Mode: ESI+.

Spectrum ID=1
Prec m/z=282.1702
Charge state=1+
70.0657; I=2 C4H8N+
74.0243; I=8 C2H4NO2+
80.0501; I=2 C5H6N+
84.0814; I=3 C5H10N+ (loss of C10H14O4)
94.0654; I=2 C6H8N+ (loss of C9H16O4)
107.0861; I=2 C8H11+ (loss of C7H13NO4)
149.0961; I=5 C10H13O+ (loss of C5H11NO3)
151.0753; I=5 C9H11O2+ (loss of C6H13NO2)
160.0760; I=2
178.0863; I=8 C10H12NO2+ (loss of C5H12O2)
194.1179; I=5 C11H16NO2+ (loss of C4H8O2)
208.1336; I=4 C12H18NO2+ (loss of C3H6O2)
218.1172; I=2
220.7462; I=2
222.1483; I=3
224.0928; I=6 C11H14NO4+ (loss of C4H10)
236.1281; I=12 C13H18NO3+ (loss of C2H6O)
240.1230; I=3 C12H18NO4+ (loss of C3H6)
264.0869; I=3
264.1252; I=4
264.1593; I=5 C15H22NO3+ (loss of H2O)
282.1702; I=100 C15H24NO4+ precursor
END
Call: The ion is C15H24NO4+. Elutes at 88 s.

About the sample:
Source given for the study: environmental samples
Mass spectrometer: Q Exactive HF
Preparation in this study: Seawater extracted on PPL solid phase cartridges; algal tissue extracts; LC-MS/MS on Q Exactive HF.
Extract: PPL solid phase extraction
Setting: kelp forest site 2
Water position: Mid_water
Material: seawater dissolved organic matter
Project: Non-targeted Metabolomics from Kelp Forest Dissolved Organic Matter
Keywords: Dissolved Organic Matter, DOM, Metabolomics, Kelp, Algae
